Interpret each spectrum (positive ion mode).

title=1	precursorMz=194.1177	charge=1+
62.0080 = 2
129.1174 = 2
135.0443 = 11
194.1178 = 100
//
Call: Composition C11H16NO2+; not identified further. Estimated probability 0.98. RT 13.1 min.
Fragment ions: 135.0443 C8H7O2+ loss of C3H9N; 194.1178 C11H16NO2+ precursor

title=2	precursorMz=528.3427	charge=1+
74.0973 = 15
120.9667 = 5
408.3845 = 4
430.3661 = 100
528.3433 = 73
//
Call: Lipid CerP 26:1;O2 (C26H52NO6P, [M+Na]+); chains and positions are not fixed. Estimated probability 0.96. RT 13.5 min.
Fragment ions: 74.0973 C4H12N+; 430.3661 C26H49NNaO2+ loss of H3PO4; 528.3433 C26H52NNaO6P+ precursor

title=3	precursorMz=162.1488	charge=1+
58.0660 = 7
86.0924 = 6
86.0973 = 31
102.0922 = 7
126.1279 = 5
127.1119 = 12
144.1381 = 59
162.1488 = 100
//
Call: Composition C8H20NO2+; not identified further. Estimated probability 0.99. RT 14.3 min.
Fragment ions: 58.0660 C3H8N+; 86.0973 C5H12N+ loss of C3H8O2; 102.0922 C5H12NO+ loss of C3H8O; 126.1279 C8H16N+ loss of 2 H2O; 127.1119 C8H15O+ loss of H2O + NH3; 144.1381 C8H18NO+ loss of H2O; 162.1488 C8H20NO2+ precursor

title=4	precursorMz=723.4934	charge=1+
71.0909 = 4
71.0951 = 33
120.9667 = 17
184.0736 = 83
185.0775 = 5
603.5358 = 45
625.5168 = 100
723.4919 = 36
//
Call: Not annotated. RT 13.5 min.

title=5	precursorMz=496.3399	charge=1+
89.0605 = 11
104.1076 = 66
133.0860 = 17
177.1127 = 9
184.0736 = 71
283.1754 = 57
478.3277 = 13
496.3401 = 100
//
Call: Fragments are those of a lysophosphatidylcholine. Mass fits LPC 16:0, C24H50NO7P, as [M+H]+. RT 14.3 min.
Fragment ions: 104.1076 C5H14NO+; 478.3277 C24H49NO6P+ loss of H2O; 496.3401 C24H51NO7P+ precursor

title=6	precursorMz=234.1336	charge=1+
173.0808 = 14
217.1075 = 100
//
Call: [M+NH4]+ of C10H16O5: Lactone G (AA-DEG), O=C1CCCCC(=O)OCCOCCO1, or an isomer much like it. Estimated probability 0.94. RT 13.5 min.
Fragment ions: 173.0808 C8H13O4+ loss of C2H7NO; 217.1075 C10H17O5+ loss of NH3
Chance of each structure for C10H16O5 [M+NH4]+: Lactone G (AA-DEG), O=C1CCCCC(=O)OCCOCCO1: 0.46; something else: 0.54

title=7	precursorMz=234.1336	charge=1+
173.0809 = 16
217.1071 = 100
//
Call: [M+NH4]+ of C10H16O5: Lactone G (AA-DEG), O=C1CCCCC(=O)OCCOCCO1, or an isomer much like it. Estimated probability 0.94. RT 13.8 min.
Fragment ions: 173.0809 C8H13O4+ loss of C2H7NO; 217.1071 C10H17O5+ loss of NH3
Chance of each structure for C10H16O5 [M+NH4]+: Lactone G (AA-DEG), O=C1CCCCC(=O)OCCOCCO1: 0.46; something else: 0.54

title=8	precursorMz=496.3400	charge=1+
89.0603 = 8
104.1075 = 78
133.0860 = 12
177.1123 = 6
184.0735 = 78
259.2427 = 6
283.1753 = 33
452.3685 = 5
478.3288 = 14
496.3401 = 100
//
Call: Lipid: LPC 16:0 (C24H50NO7P, [M+H]+). RT 12.9 min.
Fragment ions: 104.1075 C5H14NO+; 259.2427 C19H31+; 478.3288 C24H49NO6P+ loss of H2O; 496.3401 C24H51NO7P+ precursor

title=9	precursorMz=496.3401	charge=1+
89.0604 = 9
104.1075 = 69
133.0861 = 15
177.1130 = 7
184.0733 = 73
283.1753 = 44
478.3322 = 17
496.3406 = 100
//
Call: LPC 16:0, C24H50NO7P, [M+H]+; lysophosphatidylcholine by its class-specific fragments. RT 13.3 min.
Fragment ions: 104.1075 C5H14NO+; 496.3406 C24H51NO7P+ precursor

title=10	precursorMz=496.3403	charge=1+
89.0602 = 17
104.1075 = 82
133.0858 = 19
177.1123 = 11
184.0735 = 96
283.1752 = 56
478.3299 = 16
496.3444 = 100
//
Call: Level 3: LPC 16:0 | C24H50NO7P | [M+H]+. RT 13.6 min.
Fragment ions: 104.1075 C5H14NO+; 478.3299 C24H49NO6P+ loss of H2O; 496.3444 C24H51NO7P+ precursor

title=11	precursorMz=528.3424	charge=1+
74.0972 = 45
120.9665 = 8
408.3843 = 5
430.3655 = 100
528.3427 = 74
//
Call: Lipid CerP 26:1;O2 (C26H52NO6P, [M+Na]+); chains and positions are not fixed. Estimated probability 0.93. RT 13.8 min.
Fragment ions: 74.0972 C4H12N+; 430.3655 C26H49NNaO2+ loss of H3PO4; 528.3427 C26H52NNaO6P+ precursor

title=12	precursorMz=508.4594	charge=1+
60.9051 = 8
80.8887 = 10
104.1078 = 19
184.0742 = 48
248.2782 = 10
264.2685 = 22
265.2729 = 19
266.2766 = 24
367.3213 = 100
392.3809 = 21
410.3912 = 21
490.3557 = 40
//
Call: Unknown. RT 13.2 min.

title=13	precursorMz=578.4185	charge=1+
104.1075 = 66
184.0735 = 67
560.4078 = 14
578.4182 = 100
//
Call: Level 3: LPC 22:1 | C30H60NO7P | [M+H]+. Double-bond position and branching are not determined. RT 13.8 min.
Fragment ions: 104.1075 C5H14NO+; 560.4078 C30H59NO6P+ loss of H2O; 578.4182 C30H61NO7P+ precursor

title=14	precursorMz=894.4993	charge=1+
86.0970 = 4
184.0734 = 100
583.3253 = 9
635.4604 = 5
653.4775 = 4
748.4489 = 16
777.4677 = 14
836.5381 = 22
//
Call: Not annotated. RT 14.3 min.

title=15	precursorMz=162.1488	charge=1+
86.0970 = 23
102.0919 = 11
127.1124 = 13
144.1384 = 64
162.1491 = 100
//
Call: Composition C8H20NO2+; not identified further. Estimated probability 0.99. RT 13.9 min.
Fragment ions: 86.0970 C5H12N+ loss of C3H8O2; 102.0919 C5H12NO+ loss of C3H8O; 127.1124 C8H15O+ loss of H2O + NH3; 144.1384 C8H18NO+ loss of H2O; 162.1491 C8H20NO2+ precursor

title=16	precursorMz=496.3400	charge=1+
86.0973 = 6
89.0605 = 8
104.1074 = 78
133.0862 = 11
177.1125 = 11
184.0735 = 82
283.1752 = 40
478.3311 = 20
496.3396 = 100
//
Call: Lipid: LPC 16:0 (C24H50NO7P, [M+H]+). RT 14.1 min.
Fragment ions: 86.0973 C5H12N+; 104.1074 C5H14NO+; 478.3311 C24H49NO6P+ loss of H2O; 496.3396 C24H51NO7P+ precursor

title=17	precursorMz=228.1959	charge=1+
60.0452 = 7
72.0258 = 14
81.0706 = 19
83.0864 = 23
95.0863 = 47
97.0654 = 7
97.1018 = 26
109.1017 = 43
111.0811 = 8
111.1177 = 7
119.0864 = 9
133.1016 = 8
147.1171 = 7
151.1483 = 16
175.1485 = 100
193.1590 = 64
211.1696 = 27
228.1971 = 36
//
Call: Composition C13H26NO2+; not identified further. Estimated probability 1.00. RT 13.5 min.
Fragment ions: 60.0452 C2H6NO+; 81.0706 C6H9+; 83.0864 C6H11+; 95.0863 C7H11+; 97.0654 C6H9O+; 97.1018 C7H13+; 109.1017 C8H13+; 111.0811 C7H11O+; 111.1177 C8H15+; 119.0864 C9H11+; 133.1016 C10H13+ loss of C3H13NO2; 147.1171 C11H15+ loss of C2H11NO2; 151.1483 C11H19+ loss of C2H7NO2; 175.1485 C13H19+ loss of 2 H2O + NH3; 193.1590 C13H21O+ loss of H2O + NH3; 211.1696 C13H23O2+ loss of NH3; 228.1971 C13H26NO2+ precursor

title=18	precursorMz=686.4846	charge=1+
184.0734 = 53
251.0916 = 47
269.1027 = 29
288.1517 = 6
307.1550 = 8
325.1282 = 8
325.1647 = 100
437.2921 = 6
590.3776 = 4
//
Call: Unassigned. RT 14.1 min.

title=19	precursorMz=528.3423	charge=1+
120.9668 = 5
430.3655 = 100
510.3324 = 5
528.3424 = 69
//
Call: Lipid CerP 26:1;O2 (C26H52NO6P, [M+Na]+); chains and positions are not fixed. Estimated probability 0.97. RT 14.4 min.
Fragment ions: 430.3655 C26H49NNaO2+ loss of H3PO4; 510.3324 C26H50NNaO5P+ loss of H2O; 528.3424 C26H52NNaO6P+ precursor

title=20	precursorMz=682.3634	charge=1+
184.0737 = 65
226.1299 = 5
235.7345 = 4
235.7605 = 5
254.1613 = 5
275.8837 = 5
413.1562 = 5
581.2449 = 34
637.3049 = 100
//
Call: C37H45FN9O3+ fits the precursor and fragments; [M+H]+ of C37H44FN9O3. Structure not assigned. RT 14.3 min.
Fragment ions: 226.1299 C9H16N5O2+; 254.1613 C11H20N5O2+; 413.1562 C27H22FO3+; 581.2449 C31H30FN8O3+; 637.3049 C35H38FN8O3+ loss of C2H7N

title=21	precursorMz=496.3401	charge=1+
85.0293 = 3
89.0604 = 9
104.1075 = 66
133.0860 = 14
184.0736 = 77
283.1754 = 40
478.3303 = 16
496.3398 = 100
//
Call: LPC 16:0, C24H50NO7P, [M+H]+; lysophosphatidylcholine by its class-specific fragments. RT 13.9 min.
Fragment ions: 85.0293 C4H5O2+; 104.1075 C5H14NO+; 478.3303 C24H49NO6P+ loss of H2O; 496.3398 C24H51NO7P+ precursor

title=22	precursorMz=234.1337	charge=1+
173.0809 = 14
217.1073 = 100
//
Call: [M+NH4]+ of C10H16O5: Lactone G (AA-DEG), O=C1CCCCC(=O)OCCOCCO1, or an isomer much like it. Estimated probability 0.94. RT 13.2 min.
Fragment ions: 173.0809 C8H13O4+ loss of C2H7NO; 217.1073 C10H17O5+ loss of NH3
Chance of each structure for C10H16O5 [M+NH4]+: Lactone G (AA-DEG), O=C1CCCCC(=O)OCCOCCO1: 0.46; something else: 0.54

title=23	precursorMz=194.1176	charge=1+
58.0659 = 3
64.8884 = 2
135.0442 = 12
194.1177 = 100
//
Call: Ion C11H16NO2+, likely [M+H]+ of C11H15NO2; structure open. Estimated probability 0.92. RT 13.5 min.
Fragment ions: 58.0659 C3H8N+; 135.0442 C8H7O2+ loss of C3H9N; 194.1177 C11H16NO2+ precursor
Chance of each structure for C11H15NO2 [M+H]+: 1,3-Benzodioxolylbutanamine, CCC(N)Cc1ccc2c(c1)OCO2: 0.11; CNC(C)Cc1cccc(C(=O)O)c1 (in silico): 0.09; 3-[[ethyl(methyl)amino]methyl]benzoic acid, CCN(C)Cc1cccc(C(=O)O)c1: 0.05; something else: 0.75

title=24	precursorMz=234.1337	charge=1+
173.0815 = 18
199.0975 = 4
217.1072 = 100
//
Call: Composition C10H20NO5+; not identified further. Estimated probability 1.00. RT 13.3 min.
Fragment ions: 173.0815 C8H13O4+ loss of C2H7NO; 199.0975 C10H15O4+ loss of H2O + NH3; 217.1072 C10H17O5+ loss of NH3

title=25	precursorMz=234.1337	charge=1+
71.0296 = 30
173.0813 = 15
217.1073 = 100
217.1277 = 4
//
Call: [M+NH4]+ of C10H16O5: Lactone G (AA-DEG), O=C1CCCCC(=O)OCCOCCO1, or an isomer much like it. Estimated probability 0.92. RT 13.0 min.
Fragment ions: 173.0813 C8H13O4+ loss of C2H7NO; 217.1073 C10H17O5+ loss of NH3
Chance of each structure for C10H16O5 [M+NH4]+: Lactone G (AA-DEG), O=C1CCCCC(=O)OCCOCCO1: 0.44; something else: 0.56

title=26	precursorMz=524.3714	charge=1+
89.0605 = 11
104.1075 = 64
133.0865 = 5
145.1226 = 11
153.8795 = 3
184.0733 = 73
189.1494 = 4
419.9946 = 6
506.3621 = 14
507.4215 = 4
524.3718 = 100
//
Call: Lipid: LPC 18:0 (C26H54NO7P, [M+H]+). RT 13.1 min.
Fragment ions: 104.1075 C5H14NO+; 145.1226 C8H17O2+; 189.1494 C10H21O3+; 506.3621 C26H53NO6P+ loss of H2O; 524.3718 C26H55NO7P+ precursor

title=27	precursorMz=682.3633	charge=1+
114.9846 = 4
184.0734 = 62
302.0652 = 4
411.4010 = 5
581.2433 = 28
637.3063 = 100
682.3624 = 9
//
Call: Unassigned. RT 13.9 min.

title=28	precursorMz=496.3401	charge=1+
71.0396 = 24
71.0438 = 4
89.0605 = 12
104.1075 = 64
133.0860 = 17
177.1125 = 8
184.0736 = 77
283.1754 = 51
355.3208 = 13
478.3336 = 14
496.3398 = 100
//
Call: Composition C24H51NO7P+; not identified further. Class: Glycerophospholipids. Estimated probability 0.99. RT 13.4 min.
Fragment ions: 104.1075 C5H14NO+; 355.3208 C22H43O3+; 496.3398 C24H51NO7P+ precursor

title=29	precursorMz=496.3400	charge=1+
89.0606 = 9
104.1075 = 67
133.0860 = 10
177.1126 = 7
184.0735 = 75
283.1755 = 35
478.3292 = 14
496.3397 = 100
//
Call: LPC 16:0, C24H50NO7P, [M+H]+; lysophosphatidylcholine by its class-specific fragments. RT 13.1 min.
Fragment ions: 104.1075 C5H14NO+; 478.3292 C24H49NO6P+ loss of H2O; 496.3397 C24H51NO7P+ precursor

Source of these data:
Source: Mus musculus
Mass spectrometer: Q Exactive
Preparation in this study: Mouse whole brain chloroform lipid extract diluted 3x; reverse phase LC, Q Exactive, positive electrospray, MS/MS with inclusion list at several collision energies.
Extract: chloroform lipid extract, 3x diluted
Material: whole brain
Genotype: wild type
Title: MetaboLights MTBLS378 - GNPS FDR-controlled metabolite annotation for high-resolution imaging mass spectrometry imaging MS (LC-MS assay)
Tags: GNPS Metabolomics MetaboLights
